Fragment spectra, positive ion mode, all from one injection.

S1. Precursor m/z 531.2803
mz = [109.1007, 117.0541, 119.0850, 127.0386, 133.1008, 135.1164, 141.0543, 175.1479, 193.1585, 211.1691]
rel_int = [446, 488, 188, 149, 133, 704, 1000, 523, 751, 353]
assignment = ["C8H13+", "C5H9O3+", "C9H11+", "C6H7O3+", "C10H13+", "C10H15+", "C7H9O3+", "C13H19+", "C13H21O+", "C13H23O2+"]
Assignment: Composition C26H43O11+; not identified further. Confidence 0.99. Eluted at 11.0 min.

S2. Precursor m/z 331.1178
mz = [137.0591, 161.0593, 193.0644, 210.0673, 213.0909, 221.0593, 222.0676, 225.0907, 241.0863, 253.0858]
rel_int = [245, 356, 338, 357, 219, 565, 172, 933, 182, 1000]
assignment = ["C8H9O2+", "C10H9O2+", "C14H9O+", "C14H10O2+•", "C14H13O2+", "C15H9O2+", "C15H10O2+•", "C15H13O2+", "", "C16H13O3+ (loss of C2H6O3)"]
Assignment: C18H19O6+; most likely C18H18O6 as [M+H]+. No structure assigned. Confidence 0.94. Eluted at 11.1 min.
Candidates for C18H18O6 [M+H]+, with the chance of each: Ficusal, COc1cc(C2Oc3c(OC)cc(C=O)cc3C2CO)ccc1O 0.34; COc1cc(O)cc(C2Oc3c(OC)cc(C=O)cc3C2CO)c1 0.05; 3,4-bis(4-hydroxy-3-methoxyphenyl)oxolan-2-one, COc1cc(C2COC(=O)C2c2ccc(O)c(OC)c2)ccc1O 0.05; not listed 0.56

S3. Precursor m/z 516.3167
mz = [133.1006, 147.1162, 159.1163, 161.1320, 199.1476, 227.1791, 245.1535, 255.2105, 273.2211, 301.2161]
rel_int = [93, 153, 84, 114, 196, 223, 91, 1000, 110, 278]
assignment = ["C10H13+", "C11H15+", "C12H15+", "C12H17+", "C15H19+", "C17H23+", "C16H21O2+", "C19H27+", "C19H29O+", ""]
Assignment: C26H46NO9+; most likely C26H42O9 as [M+NH4]+. No structure assigned. Confidence 0.97. Eluted at 11.1 min.

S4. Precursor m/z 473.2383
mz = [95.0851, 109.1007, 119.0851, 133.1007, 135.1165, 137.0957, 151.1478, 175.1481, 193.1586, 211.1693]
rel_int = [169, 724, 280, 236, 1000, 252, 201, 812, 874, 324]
assignment = ["C7H11+", "C8H13+", "C9H11+", "C10H13+", "C10H15+", "C9H13O+", "C11H19+", "C13H19+", "C13H21O+", "C13H23O2+"]
Assignment: Composition C23H37O10+; not identified further. Confidence 0.99. Eluted at 11.2 min.

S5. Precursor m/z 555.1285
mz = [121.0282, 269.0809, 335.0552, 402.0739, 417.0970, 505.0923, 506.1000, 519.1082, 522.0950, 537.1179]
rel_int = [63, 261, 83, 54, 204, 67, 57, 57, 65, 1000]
assignment = ["C7H5O2+", "C16H13O4+", "", "", "", "", "", "", "", "C31H21O9+ (loss of H2O)"]
Assignment: C31H23O10+; most likely C31H22O10 as [M+H]+. No structure assigned. Confidence 0.96. Eluted at 11.3 min.

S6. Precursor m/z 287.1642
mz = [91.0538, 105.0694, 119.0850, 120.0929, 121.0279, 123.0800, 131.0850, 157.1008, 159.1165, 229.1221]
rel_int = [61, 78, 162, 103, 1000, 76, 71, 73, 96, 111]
assignment = ["C7H7+", "C8H9+", "C9H11+", "C9H12+•", "C7H5O2+", "C8H11O+", "C10H11+", "C12H13+", "C12H15+", "C15H17O2+ (loss of C3H6O)"]
Assignment: Composition C18H23O3+; not identified further. Confidence 0.99. Eluted at 11.1 min.

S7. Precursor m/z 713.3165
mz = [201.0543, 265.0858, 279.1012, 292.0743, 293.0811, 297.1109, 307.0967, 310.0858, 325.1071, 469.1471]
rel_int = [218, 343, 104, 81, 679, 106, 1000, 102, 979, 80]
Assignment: No confident match or formula. Eluted at 11.2 min.

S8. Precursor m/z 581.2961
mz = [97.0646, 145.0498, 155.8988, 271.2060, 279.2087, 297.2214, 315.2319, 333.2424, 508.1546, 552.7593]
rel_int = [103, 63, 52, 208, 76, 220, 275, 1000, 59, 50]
assignment = ["C6H9O+", "C6H9O4+", "", "", "", "", "C21H31O2+", "C21H33O3+", "", ""]
Assignment: C30H45O11+; most likely C30H44O11 as [M+H]+. No structure assigned. Confidence 0.93. Eluted at 11.2 min.
Candidates for C30H44O11 [M+H]+, with the chance of each: CC(OC1OC(COC(=O)CC(=O)O)C(O)C(O)C1O)C1(O)CCC2C3CCC4=CC(=O)CCC4(C)C3CCC21C (in silico) 0.14; not listed 0.86

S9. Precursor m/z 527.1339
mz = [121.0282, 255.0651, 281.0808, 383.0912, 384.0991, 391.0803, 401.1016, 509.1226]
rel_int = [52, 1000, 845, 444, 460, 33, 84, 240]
assignment = ["C7H5O2+", "C15H11O4+", "C17H13O4+", "C24H15O5+", "C24H16O5+•", "", "C24H17O6+", "C30H21O8+ (loss of H2O)"]
Assignment: Ion formula probably C30H23O9+. Confidence 0.80. Eluted at 10.9 min.

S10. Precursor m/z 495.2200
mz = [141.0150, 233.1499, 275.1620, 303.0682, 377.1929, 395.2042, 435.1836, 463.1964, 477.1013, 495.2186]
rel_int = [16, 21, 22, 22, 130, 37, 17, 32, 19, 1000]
assignment = ["C4H6NaO4+", "C13H22NaO2+", "C15H24NaO3+", "C10H16NaO9+", "C19H30NaO6+", "C21H31O7+", "", "", "", "C23H36NaO10+ precursor"]
Assignment: C23H36NaO10+; most likely C23H36O10 as [M+Na]+. No structure assigned. Confidence 0.93. Eluted at 11.0 min.

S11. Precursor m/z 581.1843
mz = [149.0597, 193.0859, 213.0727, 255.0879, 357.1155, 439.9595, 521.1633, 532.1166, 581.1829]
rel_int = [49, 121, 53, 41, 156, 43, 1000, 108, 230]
assignment = ["C9H9O2+", "C11H13O3+", "C8H14NaO5+", "", "C14H22NaO9+", "", "C25H29O12+ (loss of H5NaO2)", "", "C25H34NaO14+ precursor"]
Assignment: C25H34NaO14+; most likely C25H34O14 as [M+Na]+. No structure assigned. Confidence 0.97. Eluted at 11.3 min.

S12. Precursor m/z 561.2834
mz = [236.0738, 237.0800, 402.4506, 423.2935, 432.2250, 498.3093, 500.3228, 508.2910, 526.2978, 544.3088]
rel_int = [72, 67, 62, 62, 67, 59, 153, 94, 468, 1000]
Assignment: No confident match or formula. Eluted at 11.4 min.

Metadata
Organism or sample type: Sorghum bicolor
Instrument: Orbitrap Fusion
Strain: accession PI56
Material: root
Method: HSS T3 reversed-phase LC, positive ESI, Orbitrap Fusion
Data set: Sorghum Root Metabolomics
MassIVE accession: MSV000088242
